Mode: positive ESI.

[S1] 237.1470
(237.147, 999) [C14H21O3+ precursor]
(219.137, 280) [C14H19O2+ (loss of H2O)]
(159.116, 185) [C12H15+ (loss of C2H6O3)]
(133.100, 163) [C10H13+]
(177.126, 146) [C12H17O+ (loss of C2H4O2)]
(191.142, 127) [C13H19O+ (loss of CH2O2)]
(163.074, 123) [C10H11O2+ (loss of C4H10O)]
(177.090, 118) [C11H13O2+ (loss of C3H8O)]
(135.080, 117) [C9H11O+]
(149.095, 115) [C10H13O+ (loss of C4H8O2)]
(121.100, 108) [C9H13+]
(173.131, 95) [C13H17+ (loss of CH2O2 + H2O)]
(181.085, 85)
(99.043, 79)
(179.142, 76)
(107.085, 71) [C8H11+]
(131.085, 67) [C10H11+]
(191.105, 67) [C12H15O2+ (loss of C2H6O)]
(119.085, 65) [C9H11+]
(121.064, 63) [C8H9O+]
(153.090, 61)
(161.095, 56) [C11H13O+ (loss of C3H8O2)]
Annotation: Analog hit: parthenolide | C=C1C(=O)OC2C1CCC(C)=CCCC1(C)OC21 | [M+H]+ | delta -12.0000 | -C. Likely C14H20O3, observed as [M+H]+. Treat the relationship as a lead only. RT = 386 s

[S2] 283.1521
(181.085, 999) [C10H13O3+]
(223.131, 962) [C13H19O3+ (loss of C2H4O2)]
(265.141, 779) [C15H21O4+ (loss of H2O)]
(107.085, 586) [C8H11+]
(113.059, 526) [C6H9O2+]
(181.121, 445) [C11H17O2+]
(205.121, 437) [C13H17O2+ (loss of C2H6O3)]
(283.152, 437) [C15H23O5+ precursor]
(225.110, 356) [C12H17O4+ (loss of C3H6O)]
(189.090, 332) [C12H13O2+ (loss of C3H10O3)]
(221.116, 296) [C13H17O3+ (loss of C2H6O2)]
(161.095, 289) [C11H13O+]
(111.080, 288) [C7H11O+]
(125.095, 287) [C8H13O+]
(163.111, 272) [C11H15O+]
(123.080, 269) [C8H11O+]
(177.126, 258) [C12H17O+]
(207.100, 252) [C12H15O3+ (loss of C3H8O2)]
(129.054, 250) [C6H9O3+]
(247.131, 236) [C15H19O3+ (loss of 2 H2O)]
(153.090, 235) [C9H13O2+]
(205.085, 231) [C12H13O3+ (loss of C3H10O2)]
Annotation: Composition C15H23O5+; not identified further. RT = 393 s

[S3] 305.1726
(305.172, 999) [C18H25O4+ precursor]
(287.162, 368) [C18H23O3+ (loss of H2O)]
(231.100, 246) [C14H15O3+ (loss of C4H10O)]
(189.090, 217) [C12H13O2+]
(227.142, 195) [C16H19O+ (loss of C2H6O3)]
(245.152, 191) [C16H21O2+ (loss of C2H4O2)]
(151.074, 136) [C9H11O2+]
(269.152, 111) [C18H21O2+ (loss of 2 H2O)]
(185.095, 102) [C13H13O+]
(259.167, 100) [C17H23O2+ (loss of CH2O2)]
(137.059, 98) [C8H9O2+]
(161.095, 97) [C11H13O+]
(203.106, 87) [C13H15O2+]
(109.101, 86) [C8H13+]
(157.100, 86) [C12H13+]
(175.074, 86) [C11H11O2+]
(187.111, 79) [C13H15O+]
(213.090, 77)
(259.132, 77)
(135.080, 77) [C9H11O+]
(241.158, 75) [C17H21O+ (loss of CH2O2 + H2O)]
(107.085, 74) [C8H11+]
Annotation: Composition C18H25O4+; not identified further. RT = 396 s

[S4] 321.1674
(321.167, 999) [C18H25O5+ precursor]
(303.157, 382) [C18H23O4+ (loss of H2O)]
(285.147, 214) [C18H21O3+ (loss of 2 H2O)]
(275.162, 170) [C17H23O3+ (loss of CH2O2)]
(157.100, 167) [C12H13+]
(243.136, 161) [C16H19O2+ (loss of C2H6O3)]
(271.131, 155) [C17H19O3+ (loss of CH6O2)]
(257.152, 154) [C17H21O2+ (loss of CH2O2 + H2O)]
(135.080, 150) [C9H11O+]
(161.095, 135) [C11H13O+]
(261.147, 133) [C16H21O3+ (loss of C2H4O2)]
(107.085, 131) [C8H11+]
(145.101, 128) [C11H13+]
(217.121, 126) [C14H17O2+]
(109.064, 119) [C7H9O+]
(123.080, 118) [C8H11O+]
(235.132, 116) [C14H19O3+ (loss of C4H6O2)]
(121.064, 112) [C8H9O+]
(215.142, 112) [C15H19O+]
(187.111, 109) [C13H15O+]
(229.121, 109) [C15H17O2+ (loss of C3H8O3)]
(93.069, 108) [C7H9+]
Annotation: Composition C18H25O5+; not identified further. RT = 397 s

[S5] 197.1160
(165.090, 999) [C10H13O2+ (loss of CH4O)]
(137.095, 732) [C9H13O+ (loss of C2H4O2)]
(197.116, 633) [C11H17O3+ precursor]
(109.101, 207) [C8H13+ (loss of C3H4O3)]
(123.080, 193) [C8H11O+ (loss of C3H6O2)]
(179.106, 130) [C11H15O2+ (loss of H2O)]
(137.059, 122) [C8H9O2+ (loss of C3H8O)]
(119.085, 113) [C9H11+ (loss of C2H6O3)]
(95.085, 85) [C7H11+]
(135.116, 61) [C10H15+ (loss of CH2O3)]
(109.064, 57) [C7H9O+ (loss of C4H8O2)]
(107.085, 52) [C8H11+ (loss of C3H6O3)]
(93.069, 52) [C7H9+]
(81.070, 52) [C6H9+]
(95.049, 50) [C6H7O+]
(133.100, 48) [C10H13+ (loss of CH2O2 + H2O)]
(105.069, 44) [C8H9+ (loss of C3H8O3)]
(147.079, 44) [C10H11O+ (loss of CH6O2)]
(139.074, 42) [C8H11O2+ (loss of C3H6O)]
(151.111, 40)
(161.095, 37)
(154.062, 34)
Annotation: Composition C11H17O3+; not identified further. RT = 398 s

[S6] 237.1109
(237.110, 999) [C13H17O4+ precursor]
(177.090, 619) [C11H13O2+ (loss of C2H4O2)]
(163.074, 573) [C10H11O2+ (loss of C3H6O2)]
(135.080, 485) [C9H11O+]
(149.095, 417) [C10H13O+ (loss of C3H4O3)]
(159.116, 389) [C12H15+ (loss of CH2O4)]
(209.116, 365) [C12H17O3+ (loss of CO)]
(205.085, 319)
(219.136, 302)
(177.126, 280)
(159.080, 278) [C11H11O+ (loss of C2H6O3)]
(131.085, 277) [C10H11+]
(107.085, 237) [C8H11+]
(181.085, 223)
(121.064, 192) [C8H9O+]
(117.069, 172) [C9H9+]
(191.106, 166) [C12H15O2+ (loss of CH2O2)]
(119.085, 155) [C9H11+]
(93.069, 154) [C7H9+]
(191.142, 149)
(163.111, 130) [C11H15O+ (loss of C2H2O3)]
(133.100, 129) [C10H13+]
Annotation: Level 3: related to the [M+H-H2O]+ ion of artemisinin, CC1CCC2C(C)C(=O)OC3OC4(C)CCC1C32OO4, with -C2H4 (-28.0313 Da). Ion formula C13H17O4+. The formula is firmer than the structure. RT = 398 s

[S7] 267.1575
(151.074, 999) [C9H11O2+]
(267.158, 981) [C15H23O4+ precursor]
(193.085, 600) [C11H13O3+ (loss of C4H10O)]
(249.147, 517) [C15H21O3+ (loss of H2O)]
(189.126, 468) [C13H17O+ (loss of C2H6O3)]
(211.095, 305) [C11H15O4+ (loss of C4H8)]
(235.131, 148) [C14H19O3+ (loss of CH4O)]
(207.136, 120) [C13H19O2+ (loss of C2H4O2)]
(207.100, 108) [C12H15O3+ (loss of C3H8O)]
(119.085, 105) [C9H11+]
(161.095, 104) [C11H13O+]
(147.079, 103) [C10H11O+]
(175.074, 101)
(231.137, 100) [C15H19O2+ (loss of 2 H2O)]
(123.080, 99) [C8H11O+]
(121.064, 96) [C8H9O+]
(189.090, 96) [C12H13O2+ (loss of C3H10O2)]
(171.116, 95) [C13H15+ (loss of C2H8O4)]
(217.121, 93) [C14H17O2+ (loss of CH6O2)]
(179.105, 89) [C11H15O2+ (loss of C4H8O2)]
(133.100, 89) [C10H13+]
(235.096, 87)
Annotation: Composition C15H23O4+; not identified further. RT = 399 s

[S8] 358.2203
(223.132, 999) [C13H19O3+]
(323.183, 797) [C18H27O5+ (loss of H2O + NH3)]
(161.095, 458) [C11H13O+]
(267.158, 361) [C15H23O4+ (loss of C3H9NO2)]
(141.090, 233) [C8H13O2+]
(135.080, 231) [C9H11O+]
(279.157, 213) [C16H23O4+ (loss of C2H9NO2)]
(217.121, 152)
(147.043, 134) [C9H7O2+]
(89.059, 118) [C4H9O2+]
(133.085, 109) [C6H13O3+]
(235.131, 97)
(261.147, 74) [C16H21O3+ (loss of C2H11NO3)]
(121.064, 64) [C8H9O+]
(97.064, 63) [C6H9O+]
(305.174, 61)
(323.148, 58)
(191.105, 50) [C12H15O2+]
(309.133, 42)
(317.136, 38)
(205.122, 35)
(107.085, 33)
Annotation: C18H32NO6+; most likely C18H28O6 as [M+NH4]+. No structure assigned. RT = 400 s

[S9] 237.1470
(237.147, 999) [C14H21O3+ precursor]
(177.090, 435) [C11H13O2+ (loss of C3H8O)]
(163.074, 329) [C10H11O2+ (loss of C4H10O)]
(135.080, 318) [C9H11O+]
(149.095, 262) [C10H13O+ (loss of C4H8O2)]
(219.137, 246) [C14H19O2+ (loss of H2O)]
(177.126, 218) [C12H17O+ (loss of C2H4O2)]
(159.080, 210) [C11H11O+ (loss of C3H10O2)]
(159.116, 210) [C12H15+ (loss of C2H6O3)]
(131.085, 206) [C10H11+]
(205.084, 182)
(209.116, 175) [C12H17O3+ (loss of C2H4)]
(107.085, 167) [C8H11+]
(179.106, 165) [C11H15O2+ (loss of C3H6O)]
(191.105, 144) [C12H15O2+ (loss of C2H6O)]
(191.142, 135) [C13H19O+ (loss of CH2O2)]
(121.064, 128) [C8H9O+]
(93.069, 121) [C7H9+]
(121.100, 119) [C9H13+]
(119.085, 119) [C9H11+]
(219.102, 115)
(145.100, 113) [C11H13+ (loss of C3H8O3)]
Annotation: Composition C14H21O3+; not identified further. RT = 400 s

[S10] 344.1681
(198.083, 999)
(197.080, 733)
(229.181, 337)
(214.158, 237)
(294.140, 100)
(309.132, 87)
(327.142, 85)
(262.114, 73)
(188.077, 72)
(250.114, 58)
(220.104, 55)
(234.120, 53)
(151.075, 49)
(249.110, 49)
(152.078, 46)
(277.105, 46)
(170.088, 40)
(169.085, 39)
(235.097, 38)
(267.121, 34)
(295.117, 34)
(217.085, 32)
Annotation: No confident match or formula. RT = 400 s

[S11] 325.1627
(197.080, 999) [C10H13O4+]
(187.074, 330)
(261.111, 136) [C15H17O4+ (loss of C2H8O2)]
(219.100, 116) [C13H15O3+]
(233.116, 109) [C14H17O3+ (loss of C3H8O3)]
(201.090, 79)
(151.074, 70) [C9H11O2+]
(293.136, 60) [C16H21O5+ (loss of CH4O)]
(169.085, 59) [C9H13O3+]
(154.061, 39)
(247.131, 35)
(249.111, 32)
(275.126, 28)
(182.056, 24)
(137.059, 22)
(251.127, 21)
(159.080, 20)
(325.161, 20) [C17H25O6+ precursor]
(173.095, 20)
Annotation: C17H25O6+; most likely C17H24O6 as [M+H]+. No structure assigned. RT = 400 s.
Candidates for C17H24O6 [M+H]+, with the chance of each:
  COC(=O)CCC(C)=CCc1c(C)c(O)c(OC)c(OC)c1O, p=0.12
  something else, p=0.88

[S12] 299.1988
(299.199, 999) [C20H27O2+ precursor]
(157.100, 644) [C12H13+]
(145.100, 525) [C11H13+]
(143.085, 437) [C11H11+]
(185.131, 380) [C14H17+]
(129.069, 310) [C10H9+]
(119.085, 284) [C9H11+]
(159.116, 261) [C12H15+]
(93.069, 251) [C7H9+]
(171.116, 242) [C13H15+]
(117.069, 231) [C9H9+]
(197.131, 227) [C15H17+]
(281.188, 219) [C20H25O+ (loss of H2O)]
(131.085, 199) [C10H11+]
(107.085, 194) [C8H11+]
(172.123, 192) [C13H16+•]
(133.100, 190) [C10H13+]
(183.116, 190) [C14H15+]
(91.054, 184) [C7H7+]
(121.100, 181) [C9H13+]
(161.095, 181) [C11H13O+]
(147.116, 173) [C11H15+]
Annotation: Composition C20H27O2+; not identified further. RT = 402 s

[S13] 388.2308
(325.199, 999) [C18H29O5+ (loss of CH5NO2)]
(89.059, 248) [C4H9O2+]
(175.111, 180) [C12H15O+]
(353.195, 165)
(133.085, 89) [C6H13O3+]
(133.064, 84) [C9H9O+]
(267.157, 83) [C15H23O4+]
(219.137, 81)
(149.096, 72) [C10H13O+]
(135.080, 53) [C9H11O+]
(177.112, 51) [C8H17O4+]
(237.149, 48)
(321.132, 47)
(85.065, 44) [C5H9O+]
(339.143, 40)
(119.085, 40) [C9H11+]
(247.133, 40)
(93.070, 37)
(147.080, 36)
(293.137, 34)
(219.102, 34)
(145.101, 34)
Annotation: C19H34NO7+; most likely C19H30O7 as [M+NH4]+. No structure assigned. RT = 403 s

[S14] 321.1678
(321.166, 999) [C18H25O5+ precursor]
(303.157, 371) [C18H23O4+ (loss of H2O)]
(215.106, 317) [C14H15O2+]
(257.152, 182) [C17H21O2+ (loss of CH2O2 + H2O)]
(285.147, 180) [C18H21O3+ (loss of 2 H2O)]
(261.147, 174) [C16H21O3+ (loss of C2H4O2)]
(89.059, 168)
(187.111, 167) [C13H15O+]
(200.082, 166) [C13H12O2+•]
(243.136, 155) [C16H19O2+ (loss of C2H6O3)]
(107.085, 144) [C8H11+]
(109.101, 131) [C8H13+]
(95.085, 130) [C7H11+]
(159.080, 130) [C11H11O+]
(119.085, 129) [C9H11+]
(171.116, 128) [C13H15+]
(109.064, 126) [C7H9O+]
(161.095, 126) [C11H13O+]
(145.100, 117) [C11H13+]
(159.116, 116) [C12H15+]
(151.074, 116) [C9H11O2+]
(275.163, 113) [C17H23O3+ (loss of CH2O2)]
Annotation: C18H25O5+; most likely C18H24O5 as [M+H]+. No structure assigned. RT = 404 s

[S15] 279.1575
(279.157, 999) [C16H23O4+ precursor]
(175.111, 592) [C12H15O+]
(97.064, 332) [C6H9O+]
(141.090, 309) [C8H13O2+]
(147.043, 243) [C9H7O2+]
(191.105, 223) [C12H15O2+ (loss of C4H8O2)]
(237.147, 178) [C14H21O3+ (loss of C2H2O)]
(133.064, 133) [C9H9O+]
(217.121, 131) [C14H17O2+ (loss of C2H6O2)]
(149.022, 129) [C8H5O3+]
(121.064, 107) [C8H9O+]
(235.131, 107) [C14H19O3+ (loss of C2H4O)]
(173.095, 102) [C12H13O+]
(149.095, 95) [C10H13O+]
(187.074, 90)
(261.147, 79) [C16H21O3+ (loss of H2O)]
(159.080, 77) [C11H11O+]
(227.091, 75)
(145.100, 73) [C11H13+]
(219.100, 72) [C13H15O3+ (loss of C3H8O)]
(143.085, 70) [C11H11+]
(173.059, 62)
Annotation: Composition C16H23O4+; not identified further. RT = 404 s

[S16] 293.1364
(293.135, 999) [C16H21O5+ precursor]
(159.080, 341) [C11H11O+]
(275.126, 312) [C16H19O4+ (loss of H2O)]
(261.110, 274) [C15H17O4+ (loss of CH4O)]
(187.074, 266) [C12H11O2+]
(173.095, 193) [C12H13O+]
(201.089, 186) [C13H13O2+ (loss of C3H8O3)]
(233.116, 143) [C14H17O3+ (loss of C2H4O2)]
(275.162, 114)
(219.100, 112) [C13H15O3+ (loss of C3H6O2)]
(215.105, 104) [C14H15O2+ (loss of C2H6O3)]
(187.110, 103) [C13H15O+]
(191.106, 100) [C12H15O2+]
(135.079, 99) [C9H11O+]
(233.151, 90)
(161.095, 89) [C11H13O+]
(159.116, 88) [C12H15+]
(201.126, 84) [C14H17O+ (loss of C2H4O4)]
(145.101, 82) [C11H13+]
(247.132, 82) [C15H19O3+ (loss of CH2O2)]
(173.131, 78) [C13H17+]
(223.132, 73) [C13H19O3+ (loss of C3H2O2)]
Annotation: Composition C16H21O5+; not identified further. RT = 406 s

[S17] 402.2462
(267.158, 999) [C15H23O4+]
(161.095, 191) [C11H13O+]
(89.059, 143) [C4H9O2+]
(133.085, 141) [C6H13O3+]
(367.210, 115) [C20H31O6+ (loss of H2O + NH3)]
(311.183, 100) [C17H27O5+ (loss of C3H9NO2)]
(141.090, 100) [C8H13O2+]
(135.080, 93) [C9H11O+]
(279.158, 53)
(147.043, 47) [C9H7O2+]
(217.121, 41) [C14H17O2+]
(121.064, 35)
(261.147, 30)
(205.121, 26)
(223.131, 23)
Annotation: C20H36NO7+; most likely C20H32O7 as [M+NH4]+. No structure assigned. RT = 408 s

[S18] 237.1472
(237.147, 999) [C14H21O3+ precursor]
(139.111, 893) [C9H15O+ (loss of C5H6O2)]
(153.126, 672) [C10H17O+ (loss of C4H4O2)]
(121.100, 639) [C9H13+]
(97.064, 630) [C6H9O+]
(205.121, 433) [C13H17O2+ (loss of CH4O)]
(205.048, 370)
(85.028, 340) [C4H5O2+]
(125.059, 338) [C7H9O2+]
(177.126, 302) [C12H17O+ (loss of C2H4O2)]
(177.090, 277) [C11H13O2+ (loss of C3H8O)]
(113.095, 265) [C7H13O+]
(219.137, 253) [C14H19O2+ (loss of H2O)]
(191.106, 222) [C12H15O2+ (loss of C2H6O)]
(195.137, 206) [C12H19O2+ (loss of C2H2O)]
(163.075, 194) [C10H11O2+ (loss of C4H10O)]
(159.116, 177) [C12H15+ (loss of C2H6O3)]
(149.095, 157) [C10H13O+ (loss of C4H8O2)]
(93.069, 151) [C7H9+]
(95.085, 146) [C7H11+]
(131.085, 145) [C10H11+]
(135.080, 140) [C9H11O+]
Annotation: Composition C14H21O3+; not identified further. RT = 410 s

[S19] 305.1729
(305.173, 999) [C18H25O4+ precursor]
(151.074, 520) [C9H11O2+]
(287.163, 270) [C18H23O3+ (loss of H2O)]
(207.137, 244) [C13H19O2+ (loss of C5H6O2)]
(189.126, 156) [C13H17O+]
(157.100, 127) [C12H13+]
(185.095, 123) [C13H13O+]
(287.127, 120)
(191.105, 118) [C12H15O2+]
(145.100, 118) [C11H13+]
(259.167, 117) [C17H23O2+ (loss of CH2O2)]
(245.152, 112) [C16H21O2+ (loss of C2H4O2)]
(269.153, 109) [C18H21O2+ (loss of 2 H2O)]
(165.090, 108) [C10H13O2+]
(199.110, 108) [C14H15O+]
(241.157, 107) [C17H21O+ (loss of CH2O2 + H2O)]
(123.080, 106) [C8H11O+]
(107.085, 104) [C8H11+]
(105.069, 102) [C8H9+]
(161.095, 101) [C11H13O+]
(135.080, 100) [C9H11O+]
(171.115, 99) [C13H15+]
Annotation: Composition C18H25O4+; not identified further. RT = 411 s

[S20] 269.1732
(251.163, 999) [C15H23O3+ (loss of H2O)]
(167.106, 924) [C10H15O2+]
(107.085, 668) [C8H11+]
(97.064, 493) [C6H9O+]
(193.121, 452) [C12H17O2+ (loss of C3H8O2)]
(191.106, 444) [C12H15O2+ (loss of C3H10O2)]
(125.095, 416) [C8H13O+]
(233.152, 407) [C15H21O2+ (loss of 2 H2O)]
(219.101, 394)
(237.111, 394)
(183.101, 388) [C10H15O3+ (loss of C5H10O)]
(149.095, 381) [C10H13O+]
(135.080, 357) [C9H11O+]
(177.090, 351)
(131.085, 341) [C10H11+]
(125.059, 334) [C7H9O2+]
(121.101, 312) [C9H13+]
(159.080, 312)
(209.115, 290)
(269.173, 288) [C15H25O4+ precursor]
(163.111, 285) [C11H15O+]
(209.152, 277) [C13H21O2+ (loss of C2H4O2)]
Annotation: Composition C15H25O4+; not identified further. RT = 411 s

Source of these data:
Source given for the study: environmental samples
Instrument: Q Exactive
Preparation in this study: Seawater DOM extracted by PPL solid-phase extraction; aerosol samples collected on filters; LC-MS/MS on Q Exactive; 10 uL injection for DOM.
Sample: setting: BEAST 2018 mesocosm experiment; bloom: 3; material: seawater dissolved organic matter; extract: PPL solid-phase extraction
Project: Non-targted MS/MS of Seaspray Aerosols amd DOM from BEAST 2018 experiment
Keywords: DOM, Seaspray, Aerosol
